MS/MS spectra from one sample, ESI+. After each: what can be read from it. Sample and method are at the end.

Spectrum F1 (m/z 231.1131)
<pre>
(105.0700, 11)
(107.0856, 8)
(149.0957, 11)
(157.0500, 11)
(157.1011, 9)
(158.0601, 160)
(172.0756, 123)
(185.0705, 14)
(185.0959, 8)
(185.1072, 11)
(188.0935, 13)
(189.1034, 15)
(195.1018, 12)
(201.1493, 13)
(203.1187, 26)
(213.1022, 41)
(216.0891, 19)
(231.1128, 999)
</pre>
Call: Main product ions: 213.1022 C13H13N2O+, 203.1187 C12H15N2O+, 185.0705 C11H9N2O+, 172.0756 C11H10NO+, 158.0601 C10H8NO+, 149.0957 C10H13O+. The ion is C13H15N2O2+. It comes off at 3.8 min.

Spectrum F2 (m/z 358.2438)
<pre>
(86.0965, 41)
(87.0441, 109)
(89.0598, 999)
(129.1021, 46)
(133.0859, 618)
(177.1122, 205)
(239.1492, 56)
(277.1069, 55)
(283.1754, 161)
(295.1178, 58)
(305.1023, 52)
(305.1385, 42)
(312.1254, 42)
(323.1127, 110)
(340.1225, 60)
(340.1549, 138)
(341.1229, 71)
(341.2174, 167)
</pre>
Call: Ion C15H36NO8+, likely [M+NH4]+ of C15H32O8; structure open. Class: Organooxygen compounds. It comes off at 3.8 min.
Possible structures for C15H32O8 [M+NH4]+ (probability): COCCOCCOCCOCCOCCOCCOCCO, p=0.08 | OCCCOCCOCCOCCOCCOCCOCCO, p=0.05 | not listed, p=0.87

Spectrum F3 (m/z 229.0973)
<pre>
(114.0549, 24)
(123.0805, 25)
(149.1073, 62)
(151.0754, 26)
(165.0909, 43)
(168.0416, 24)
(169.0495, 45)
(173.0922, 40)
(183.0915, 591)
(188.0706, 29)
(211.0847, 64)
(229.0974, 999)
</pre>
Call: The ion is C13H13N2O2+. It comes off at 3.8 min.

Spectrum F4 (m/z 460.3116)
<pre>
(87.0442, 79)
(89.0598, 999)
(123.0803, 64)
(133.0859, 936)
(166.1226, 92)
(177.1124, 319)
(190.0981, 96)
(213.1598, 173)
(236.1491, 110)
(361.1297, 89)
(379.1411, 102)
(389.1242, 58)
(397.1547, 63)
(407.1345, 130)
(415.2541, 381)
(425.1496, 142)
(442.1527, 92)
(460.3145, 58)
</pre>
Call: Ion C20H46NO10+, likely [M+NH4]+ of C20H42O10; structure open. Class: Organooxygen compounds. It comes off at 3.9 min.

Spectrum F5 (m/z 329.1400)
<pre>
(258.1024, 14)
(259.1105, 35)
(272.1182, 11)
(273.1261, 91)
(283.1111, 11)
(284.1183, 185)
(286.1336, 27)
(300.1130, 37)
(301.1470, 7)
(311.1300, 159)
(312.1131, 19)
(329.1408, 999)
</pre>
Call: Ion C20H17N4O+, likely [M+H]+ of C20H16N4O; structure open. It comes off at 4.0 min.
Possible structures for C20H16N4O [M+H]+ (probability): O=C1NCCCc2[nH]c3c(ccc4cnc(-c5cccnc5)cc43)c21, p=0.06 | O=C1NCCc2c(-c3[nH]c4cccc5c4c3CN5)[nH]c3cccc1c23 (in silico), p=0.05 | Cn1ncc2c1CCc1c-2c2c(c3c1[nH]c1ccccc13)CNC2=O, p=0.04 | not listed, p=0.85

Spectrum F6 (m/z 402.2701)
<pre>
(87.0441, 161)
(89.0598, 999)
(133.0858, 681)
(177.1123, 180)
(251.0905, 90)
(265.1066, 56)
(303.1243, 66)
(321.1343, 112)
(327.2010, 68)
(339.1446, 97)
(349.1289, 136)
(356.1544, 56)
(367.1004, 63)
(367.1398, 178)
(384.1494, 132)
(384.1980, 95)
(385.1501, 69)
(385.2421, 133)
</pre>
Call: Ion C17H40NO9+, likely [M+NH4]+ of C17H36O9; structure open. Class: Organooxygen compounds. It comes off at 4.0 min.

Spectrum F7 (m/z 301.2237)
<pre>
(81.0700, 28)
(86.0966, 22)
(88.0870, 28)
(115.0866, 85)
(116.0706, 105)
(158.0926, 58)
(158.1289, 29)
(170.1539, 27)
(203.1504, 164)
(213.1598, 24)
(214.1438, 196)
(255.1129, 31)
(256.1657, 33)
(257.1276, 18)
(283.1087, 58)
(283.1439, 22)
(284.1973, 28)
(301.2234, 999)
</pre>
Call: Ion C14H29N4O3+, likely [M+H]+ of C14H28N4O3; structure open. Class: Carboxylic acids and derivatives. It comes off at 4.0 min.

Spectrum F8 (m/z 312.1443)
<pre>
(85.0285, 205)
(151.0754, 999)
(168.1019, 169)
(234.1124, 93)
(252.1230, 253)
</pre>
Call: The ion is C15H22NO6+. Class: Phenols. It comes off at 4.2 min.

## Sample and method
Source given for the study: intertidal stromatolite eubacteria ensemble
Mass spectrometer: Q Exactive
Preparation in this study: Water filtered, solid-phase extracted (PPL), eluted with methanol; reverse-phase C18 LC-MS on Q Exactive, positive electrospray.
Material: pool water (dissolved organic matter)
Extract: methanol (100%)
Site: S2
Setting: stromatolite barrage pool
Method: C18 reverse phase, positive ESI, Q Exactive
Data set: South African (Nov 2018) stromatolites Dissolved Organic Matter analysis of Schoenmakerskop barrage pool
